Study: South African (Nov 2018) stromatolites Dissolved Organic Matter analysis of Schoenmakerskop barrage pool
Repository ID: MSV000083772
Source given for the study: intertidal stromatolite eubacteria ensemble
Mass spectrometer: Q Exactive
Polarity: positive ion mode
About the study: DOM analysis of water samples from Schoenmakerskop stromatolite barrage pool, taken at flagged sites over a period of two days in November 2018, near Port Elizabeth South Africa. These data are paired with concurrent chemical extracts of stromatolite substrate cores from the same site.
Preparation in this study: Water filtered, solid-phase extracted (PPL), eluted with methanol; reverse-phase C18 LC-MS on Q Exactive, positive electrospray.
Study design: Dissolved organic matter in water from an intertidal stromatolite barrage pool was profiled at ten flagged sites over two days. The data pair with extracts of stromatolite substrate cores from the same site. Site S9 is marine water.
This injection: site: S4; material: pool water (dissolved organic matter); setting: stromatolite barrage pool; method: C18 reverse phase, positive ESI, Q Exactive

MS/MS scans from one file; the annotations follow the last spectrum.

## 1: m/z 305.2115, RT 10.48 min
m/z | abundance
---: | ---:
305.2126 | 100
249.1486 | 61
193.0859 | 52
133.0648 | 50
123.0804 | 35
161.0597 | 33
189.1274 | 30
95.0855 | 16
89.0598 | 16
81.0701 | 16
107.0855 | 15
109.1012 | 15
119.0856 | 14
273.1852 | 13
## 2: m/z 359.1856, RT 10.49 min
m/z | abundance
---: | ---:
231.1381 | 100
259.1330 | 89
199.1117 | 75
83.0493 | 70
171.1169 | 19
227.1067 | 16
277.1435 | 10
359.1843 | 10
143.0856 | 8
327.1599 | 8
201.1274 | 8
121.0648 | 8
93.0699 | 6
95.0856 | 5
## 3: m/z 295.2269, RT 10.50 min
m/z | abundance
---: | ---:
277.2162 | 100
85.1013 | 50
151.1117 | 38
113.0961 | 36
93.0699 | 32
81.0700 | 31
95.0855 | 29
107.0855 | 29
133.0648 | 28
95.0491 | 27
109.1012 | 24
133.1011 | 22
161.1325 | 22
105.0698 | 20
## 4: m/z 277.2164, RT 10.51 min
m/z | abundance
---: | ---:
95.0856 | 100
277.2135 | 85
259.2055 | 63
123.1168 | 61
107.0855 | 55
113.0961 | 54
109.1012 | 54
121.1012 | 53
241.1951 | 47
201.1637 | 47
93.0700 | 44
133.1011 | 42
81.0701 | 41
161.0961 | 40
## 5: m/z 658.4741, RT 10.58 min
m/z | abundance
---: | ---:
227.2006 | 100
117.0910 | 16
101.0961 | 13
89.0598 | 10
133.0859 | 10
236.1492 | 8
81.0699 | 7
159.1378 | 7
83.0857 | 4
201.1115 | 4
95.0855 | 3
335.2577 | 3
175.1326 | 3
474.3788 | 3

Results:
1 (305.2115): The ion is C19H29O3+.
Assigned peaks: 305.2126: C19H29O3+ precursor; 273.1852: C18H25O2+ (CH4O lost); 249.1486: C15H21O3+ (C4H8 lost); 193.0859: C11H13O3+ (C8H16 lost); 189.1274: C13H17O+ (C6H12O2 lost); 161.0597: C10H9O2+ (C9H20O lost); 133.0648: C9H9O+ (C10H20O2 lost); 123.0804: C8H11O+ (C11H18O2 lost); 119.0856: C9H11+ (C10H18O3 lost); 109.1012: C8H13+ (C11H16O3 lost); 107.0855: C8H11+ (C11H18O3 lost); 95.0855: C7H11+; 81.0701: C6H9+
2 (359.1856): The ion is C21H27O5+. Estimated probability 1.00.
Assigned peaks: 359.1843: C21H27O5+ precursor; 327.1599: C20H23O4+ (CH4O lost); 277.1435: C16H21O4+ (C5H6O lost); 259.1330: C16H19O3+ (C5H8O2 lost); 231.1381: C15H19O2+ (C6H8O3 lost); 227.1067: C15H15O2+ (C6H12O3 lost); 201.1274: C14H17O+ (C7H10O4 lost); 199.1117: C14H15O+ (C7H12O4 lost); 171.1169: C13H15+ (C8H12O5 lost); 143.0856: C11H11+; 121.0648: C8H9O+; 95.0856: C7H11+; 93.0699: C7H9+; 83.0493: C5H7O+
3 (295.2269): Ion C18H31O3+, likely [M+H]+ of C18H30O3; structure open. Estimated probability 0.84.
Assigned peaks: 277.2162: C18H29O2+ (H2O lost); 161.1325: C12H17+ (C6H14O3 lost); 151.1117: C10H15O+ (C8H16O2 lost); 133.1011: C10H13+ (C8H18O3 lost); 133.0648: C9H9O+ (C9H22O2 lost); 113.0961: C7H13O+ (C11H18O2 lost); 109.1012: C8H13+ (C10H18O3 lost); 107.0855: C8H11+ (C10H20O3 lost); 105.0698: C8H9+ (C10H22O3 lost); 95.0855: C7H11+; 95.0491: C6H7O+; 93.0699: C7H9+; 85.1013: C6H13+; 81.0700: C6H9+
4 (277.2164): The ion is C18H29O2+. Estimated probability 1.00.
Assigned peaks: 277.2135: C18H29O2+ precursor; 259.2055: C18H27O+ (H2O lost); 241.1951: C18H25+ (2 H2O lost); 201.1637: C15H21+ (C3H8O2 lost); 161.0961: C11H13O+ (C7H16O lost); 133.1011: C10H13+ (C8H16O2 lost); 123.1168: C9H15+ (C9H14O2 lost); 113.0961: C7H13O+ (C11H16O lost); 109.1012: C8H13+ (C10H16O2 lost); 107.0855: C8H11+ (C10H18O2 lost); 95.0856: C7H11+ (C11H18O2 lost); 93.0700: C7H9+ (C11H20O2 lost); 81.0701: C6H9+ (C12H20O2 lost)
5 (658.4741): Ion C32H68NO12+, likely [M+NH4]+ of C32H64O12; structure open.
Candidates for C32H64O12 [M+NH4]+, with the chance of each: 32% CCCCCCCCCCCC(=O)OCCOCCOCCOCCOCCOCCOCCOCCOCCOCCO; 68% not listed
Assigned peaks: 236.1492: C10H22NO5+; 227.2006: C14H27O2+; 201.1115: C10H17O4+; 159.1378: C9H19O2+; 133.0859: C6H13O3+; 117.0910: C6H13O2+; 101.0961: C6H13O+; 89.0598: C4H9O2+; 83.0857: C6H11+; 81.0699: C6H9+
